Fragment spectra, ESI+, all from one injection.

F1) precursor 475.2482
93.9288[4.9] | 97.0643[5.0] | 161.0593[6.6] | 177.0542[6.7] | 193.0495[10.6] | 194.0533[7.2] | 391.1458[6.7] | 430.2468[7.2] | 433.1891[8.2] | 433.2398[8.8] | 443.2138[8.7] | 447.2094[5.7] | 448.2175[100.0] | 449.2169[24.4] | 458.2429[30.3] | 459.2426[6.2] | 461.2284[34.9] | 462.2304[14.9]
Unknown. Eluted at 438 s.

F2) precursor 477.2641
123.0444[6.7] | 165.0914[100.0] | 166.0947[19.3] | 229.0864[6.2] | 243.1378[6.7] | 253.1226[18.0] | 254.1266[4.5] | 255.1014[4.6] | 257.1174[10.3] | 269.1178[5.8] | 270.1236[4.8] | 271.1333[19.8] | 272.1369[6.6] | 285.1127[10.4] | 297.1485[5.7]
Unknown. Eluted at 390 s.

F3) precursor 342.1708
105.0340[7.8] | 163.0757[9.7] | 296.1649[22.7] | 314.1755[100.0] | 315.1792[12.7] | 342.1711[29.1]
Composition C20H24NO4+; not identified further. Estimated probability 1.00. Eluted at 429 s.
Fragment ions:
  105.0340 C7H5O+
  163.0757 C10H11O2+
  296.1649 C19H22NO2+ (CH2O2 lost)
  314.1755 C19H24NO3+ (CO lost)
  342.1711 precursor

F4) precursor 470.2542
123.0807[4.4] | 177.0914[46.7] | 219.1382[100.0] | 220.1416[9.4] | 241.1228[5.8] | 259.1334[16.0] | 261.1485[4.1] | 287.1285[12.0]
C27H36NO6+; most likely C27H32O6 as [M+NH4]+. No structure assigned. Estimated probability 0.92. Eluted at 422 s.
Fragment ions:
  177.0914 C11H13O2+
  219.1382 C14H19O2+
  241.1228 C16H17O2+
  259.1334 C16H19O3+
  261.1485 C16H21O3+
  287.1285 C17H19O4+

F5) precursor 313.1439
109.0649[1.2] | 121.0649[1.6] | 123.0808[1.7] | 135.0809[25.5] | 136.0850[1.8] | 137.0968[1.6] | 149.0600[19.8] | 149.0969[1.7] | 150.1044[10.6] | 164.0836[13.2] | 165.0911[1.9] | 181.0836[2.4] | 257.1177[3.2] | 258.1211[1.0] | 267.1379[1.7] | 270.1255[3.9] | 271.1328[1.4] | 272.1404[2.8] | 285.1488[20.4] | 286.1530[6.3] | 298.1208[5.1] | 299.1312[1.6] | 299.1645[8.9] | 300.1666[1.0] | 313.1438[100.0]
Composition C19H21O4+; not identified further. Estimated probability 0.99. Eluted at 380 s.
Fragment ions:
  109.0649 C7H9O+
  121.0649 C8H9O+
  135.0809 C9H11O+
  137.0968 C9H13O+
  149.0600 C9H9O2+
  149.0969 C10H13O+
  150.1044 C10H14O+•
  164.0836 C10H12O2+•
  165.0911 C10H13O2+
  257.1177 C16H17O3+ (C3H4O lost)
  267.1379 C18H19O2+ (CH2O2 lost)
  270.1255 C17H18O3+•
  271.1328 C17H19O3+ (C2H2O lost)
  272.1404 C17H20O3+•
  285.1488 C18H21O3+ (CO lost)
  298.1208 C18H18O4+•
  313.1438 precursor

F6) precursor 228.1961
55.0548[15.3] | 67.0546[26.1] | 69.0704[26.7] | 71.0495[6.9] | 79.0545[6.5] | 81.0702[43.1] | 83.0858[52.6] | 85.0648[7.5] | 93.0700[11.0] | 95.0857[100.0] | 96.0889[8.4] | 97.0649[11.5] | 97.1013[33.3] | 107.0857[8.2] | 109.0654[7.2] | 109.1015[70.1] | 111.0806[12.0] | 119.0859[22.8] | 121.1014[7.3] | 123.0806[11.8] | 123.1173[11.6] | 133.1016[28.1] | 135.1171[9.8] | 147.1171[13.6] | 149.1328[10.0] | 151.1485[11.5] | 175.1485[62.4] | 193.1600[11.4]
Composition C13H26NO2+; not identified further. Class: Fatty Acyls. Estimated probability 1.00. Eluted at 448 s.
Fragment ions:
  55.0548 C4H7+
  67.0546 C5H7+
  69.0704 C5H9+
  71.0495 C4H7O+
  79.0545 C6H7+
  81.0702 C6H9+
  83.0858 C6H11+
  85.0648 C5H9O+
  93.0700 C7H9+
  95.0857 C7H11+
  97.0649 C6H9O+
  97.1013 C7H13+
  107.0857 C8H11+
  109.0654 C7H9O+
  109.1015 C8H13+
  111.0806 C7H11O+
  119.0859 C9H11+
  121.1014 C9H13+
  123.1173 C9H15+
  133.1016 C10H13+ (C3H13NO2 lost)
  135.1171 C10H15+ (C3H11NO2 lost)
  147.1171 C11H15+ (C2H11NO2 lost)
  149.1328 C11H17+ (C2H9NO2 lost)
  151.1485 C11H19+ (C2H7NO2 lost)
  175.1485 C13H19+ (2 H2O + NH3 lost)
  193.1600 C13H21O+ (H2O + NH3 lost)

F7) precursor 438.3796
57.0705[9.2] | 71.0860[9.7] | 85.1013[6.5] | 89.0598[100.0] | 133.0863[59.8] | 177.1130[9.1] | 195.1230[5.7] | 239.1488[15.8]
C23H52NO6+; most likely C23H48O6 as [M+NH4]+. No structure assigned. Class: Organooxygen compounds. Estimated probability 0.96. Eluted at 410 s.
Fragment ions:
  57.0705 C4H9+
  71.0860 C5H11+
  85.1013 C6H13+
  195.1230 C8H19O5+
  239.1488 C10H23O6+
Structure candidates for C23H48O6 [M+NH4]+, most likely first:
  2-[2-[2-[2-(2-tridecoxyethoxy)ethoxy]ethoxy]ethoxy]ethanol, CCCCCCCCCCCCCOCCOCCOCCOCCOCCO 0.30
  other 0.70

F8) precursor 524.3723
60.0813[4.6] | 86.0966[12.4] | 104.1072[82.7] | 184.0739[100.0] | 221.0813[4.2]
Fragments are those of a lysophosphatidylcholine. Mass fits LPC 18:0, C26H54NO7P, as [M+H]+. Eluted at 376 s.
Fragment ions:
  60.0813 C3H10N+
  86.0966 C5H12N+
  104.1072 C5H14NO+
  184.0739 C5H15NO4P+
  221.0813 C12H13O4+

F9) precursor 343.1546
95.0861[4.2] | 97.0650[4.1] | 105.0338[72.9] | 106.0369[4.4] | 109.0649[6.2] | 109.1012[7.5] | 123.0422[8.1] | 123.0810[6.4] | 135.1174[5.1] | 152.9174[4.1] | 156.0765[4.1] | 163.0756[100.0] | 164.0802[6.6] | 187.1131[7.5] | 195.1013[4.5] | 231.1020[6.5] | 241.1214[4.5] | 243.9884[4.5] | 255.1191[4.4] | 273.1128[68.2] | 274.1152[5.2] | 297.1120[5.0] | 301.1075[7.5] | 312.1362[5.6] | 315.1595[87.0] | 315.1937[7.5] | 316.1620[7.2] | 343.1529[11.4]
Composition C20H23O5+; not identified further. Estimated probability 1.00. Eluted at 374 s.
Fragment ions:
  95.0861 C7H11+
  97.0650 C6H9O+
  105.0338 C7H5O+
  109.0649 C7H9O+
  109.1012 C8H13+
  135.1174 C10H15+
  163.0756 C10H11O2+
  187.1131 C13H15O+
  195.1013 C11H15O3+
  231.1020 C14H15O3+
  273.1128 C16H17O4+ (C4H6O lost)
  297.1120 C18H17O4+ (C2H6O lost)
  301.1075 C17H17O5+ (C3H6 lost)
  315.1595 C19H23O4+ (CO lost)
  343.1529 precursor

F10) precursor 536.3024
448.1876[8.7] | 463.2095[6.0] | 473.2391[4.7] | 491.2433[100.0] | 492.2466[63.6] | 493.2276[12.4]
Unassigned. Eluted at 413 s.

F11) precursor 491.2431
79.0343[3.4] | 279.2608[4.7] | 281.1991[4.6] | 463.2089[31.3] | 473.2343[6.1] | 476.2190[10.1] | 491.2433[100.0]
Unknown. Eluted at 418 s.

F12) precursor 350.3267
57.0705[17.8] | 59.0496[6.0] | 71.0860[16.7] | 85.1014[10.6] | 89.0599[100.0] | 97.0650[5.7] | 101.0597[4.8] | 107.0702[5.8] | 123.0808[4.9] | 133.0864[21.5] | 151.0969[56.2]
C19H44NO4+; most likely C19H40O4 as [M+NH4]+. No structure assigned. Class: Organooxygen compounds. Estimated probability 0.91. Eluted at 412 s.
Fragment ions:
  57.0705 C4H9+
  59.0496 C3H7O+
  71.0860 C5H11+
  85.1014 C6H13+
  97.0650 C6H9O+
  101.0597 C5H9O2+
  107.0702 C4H11O3+
  151.0969 C6H15O4+
Structure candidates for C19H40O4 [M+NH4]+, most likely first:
  2-[2-(2-tridecoxyethoxy)ethoxy]ethanol, CCCCCCCCCCCCCOCCOCCOCCO 0.50
  2-[2-(2-tridecan-2-yloxyethoxy)ethoxy]ethanol, CCCCCCCCCCCC(C)OCCOCCOCCO 0.09
  other 0.41

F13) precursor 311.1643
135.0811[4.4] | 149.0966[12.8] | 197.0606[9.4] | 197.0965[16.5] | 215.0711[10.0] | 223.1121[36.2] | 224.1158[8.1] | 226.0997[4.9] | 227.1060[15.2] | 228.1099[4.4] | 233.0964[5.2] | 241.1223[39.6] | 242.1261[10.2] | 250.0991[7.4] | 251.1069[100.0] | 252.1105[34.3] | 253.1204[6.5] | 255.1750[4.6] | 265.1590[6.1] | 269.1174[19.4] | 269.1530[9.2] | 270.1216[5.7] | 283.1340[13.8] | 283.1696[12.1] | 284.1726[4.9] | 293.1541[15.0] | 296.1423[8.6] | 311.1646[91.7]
Composition C20H23O3+; not identified further. Estimated probability 1.00. Eluted at 403 s.
Fragment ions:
  135.0811 C9H11O+
  149.0966 C10H13O+
  197.0606 C13H9O2+
  197.0965 C14H13O+
  215.0711 C13H11O3+ (C7H12 lost)
  223.1121 C16H15O+ (C4H8O2 lost)
  233.0964 C17H13O+ (C3H10O2 lost)
  241.1223 C16H17O2+ (C4H6O lost)
  251.1069 C17H15O2+ (C3H8O lost)
  255.1750 C18H23O+ (C2O2 lost)
  265.1590 C19H21O+ (CH2O2 lost)
  269.1174 C17H17O3+ (C3H6 lost)
  283.1340 C18H19O3+ (C2H4 lost)
  283.1696 C19H23O2+ (CO lost)
  293.1541 C20H21O2+ (H2O lost)
  311.1646 precursor

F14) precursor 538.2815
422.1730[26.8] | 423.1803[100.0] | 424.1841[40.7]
Unknown. Eluted at 388 s.

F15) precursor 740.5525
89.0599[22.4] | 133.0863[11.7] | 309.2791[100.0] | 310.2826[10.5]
C38H78NO12+; most likely C38H74O12 as [M+NH4]+. No structure assigned. Estimated probability 1.00. Eluted at 449 s.
Fragment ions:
  89.0599 C4H9O2+
  133.0863 C6H13O3+
  309.2791 C20H37O2+
Structure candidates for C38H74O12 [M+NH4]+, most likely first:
  CCCCCCCCC=CCCCCCCCC(=O)OCCOCCOCCOCCOCCOCCOCCOCCOCCOCCO (in silico) 0.22
  other 0.78

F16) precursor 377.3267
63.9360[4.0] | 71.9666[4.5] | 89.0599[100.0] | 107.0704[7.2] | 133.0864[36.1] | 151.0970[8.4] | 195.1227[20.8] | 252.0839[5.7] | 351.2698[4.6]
C21H45O5+; most likely C21H44O5 as [M+H]+. No structure assigned. Class: Organooxygen compounds. Estimated probability 0.96. Eluted at 407 s.
Fragment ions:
  107.0704 C4H11O3+
  151.0970 C6H15O4+
  195.1227 C8H19O5+
Structure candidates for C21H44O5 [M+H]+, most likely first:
  2-[2-[2-(2-tridecoxyethoxy)ethoxy]ethoxy]ethanol, CCCCCCCCCCCCCOCCOCCOCCOCCO 0.46
  2-[2-[2-[2-(11-methyldodecoxy)ethoxy]ethoxy]ethoxy]ethanol, CC(C)CCCCCCCCCCOCCOCCOCCOCCO 0.03
  other 0.51

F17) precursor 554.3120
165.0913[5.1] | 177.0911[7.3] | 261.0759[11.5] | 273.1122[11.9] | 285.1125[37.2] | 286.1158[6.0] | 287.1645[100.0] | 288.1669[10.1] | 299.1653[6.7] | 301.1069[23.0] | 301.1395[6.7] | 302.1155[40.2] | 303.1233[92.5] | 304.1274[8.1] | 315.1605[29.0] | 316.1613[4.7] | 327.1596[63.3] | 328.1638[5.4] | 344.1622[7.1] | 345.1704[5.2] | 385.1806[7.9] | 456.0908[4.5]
Not annotated. Eluted at 392 s.

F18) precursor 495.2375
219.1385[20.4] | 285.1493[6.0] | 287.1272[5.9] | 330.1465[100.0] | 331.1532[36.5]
No annotation. Eluted at 402 s.

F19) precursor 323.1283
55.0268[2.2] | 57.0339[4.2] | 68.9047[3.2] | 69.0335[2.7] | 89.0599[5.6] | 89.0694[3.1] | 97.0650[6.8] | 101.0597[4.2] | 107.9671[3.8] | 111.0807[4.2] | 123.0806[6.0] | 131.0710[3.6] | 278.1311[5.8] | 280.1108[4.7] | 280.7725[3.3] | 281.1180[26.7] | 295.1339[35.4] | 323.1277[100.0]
Composition C20H19O4+; not identified further. Estimated probability 1.00. Eluted at 374 s.
Fragment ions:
  57.0339 C3H5O+
  69.0335 C4H5O+
  97.0650 C6H9O+
  101.0597 C5H9O2+
  111.0807 C7H11O+
  131.0710 C6H11O3+
  278.1311 C19H18O2+•
  280.1108 C18H16O3+•
  281.1180 C18H17O3+ (C2H2O lost)
  295.1339 C19H19O3+ (CO lost)
  323.1277 precursor

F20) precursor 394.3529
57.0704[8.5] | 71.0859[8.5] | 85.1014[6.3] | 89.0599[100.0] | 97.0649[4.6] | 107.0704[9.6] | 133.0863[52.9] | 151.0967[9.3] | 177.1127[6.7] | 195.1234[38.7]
C21H48NO5+; most likely C21H44O5 as [M+NH4]+. No structure assigned. Class: Organooxygen compounds. Estimated probability 0.97. Eluted at 410 s.
Fragment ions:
  57.0704 C4H9+
  71.0859 C5H11+
  85.1014 C6H13+
  97.0649 C6H9O+
  107.0704 C4H11O3+
  151.0967 C6H15O4+
  195.1234 C8H19O5+
Structure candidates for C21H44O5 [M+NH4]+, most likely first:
  2-[2-[2-(2-tridecoxyethoxy)ethoxy]ethoxy]ethanol, CCCCCCCCCCCCCOCCOCCOCCOCCO 0.13
  2-[2-[2-(2-tridecan-7-yloxyethoxy)ethoxy]ethoxy]ethanol, CCCCCCC(CCCCCC)OCCOCCOCCOCCO 0.06
  CCCCCCCCCCCC(C)OCCOCCOCCOCCO (in silico) 0.04
  other 0.77

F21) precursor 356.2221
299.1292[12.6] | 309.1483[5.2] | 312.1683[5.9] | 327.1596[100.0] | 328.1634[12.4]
Not annotated. Eluted at 403 s.

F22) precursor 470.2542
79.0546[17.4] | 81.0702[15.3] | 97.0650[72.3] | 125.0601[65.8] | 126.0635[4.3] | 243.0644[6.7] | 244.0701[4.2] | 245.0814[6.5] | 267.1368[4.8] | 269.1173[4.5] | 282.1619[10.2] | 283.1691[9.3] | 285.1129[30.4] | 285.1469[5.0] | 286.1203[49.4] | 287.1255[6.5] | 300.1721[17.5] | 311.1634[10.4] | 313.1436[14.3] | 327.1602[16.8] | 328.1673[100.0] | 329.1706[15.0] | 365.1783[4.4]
C27H36NO6+; most likely C27H32O6 as [M+NH4]+. No structure assigned. Estimated probability 0.90. Eluted at 377 s.
Fragment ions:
  79.0546 C6H7+
  81.0702 C6H9+
  97.0650 C6H9O+
  125.0601 C7H9O2+
  245.0814 C14H13O4+
  269.1173 C17H17O3+
  282.1619 C19H22O2+•
  283.1691 C19H23O2+
  285.1129 C17H17O4+
  286.1203 C17H18O4+•
  300.1721 C19H24O3+•
  313.1436 C19H21O4+
  327.1602 C20H23O4+
  328.1673 C20H24O4+•

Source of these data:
Sample origin: Homo sapiens
Instrument: Q Exactive
Treatment: peroxymonosulfate bleaching
Method: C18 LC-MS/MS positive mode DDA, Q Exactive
Material: tooth crown (enamel and dentin)
Dataset: phase 3 300 human teeth samples
Accession: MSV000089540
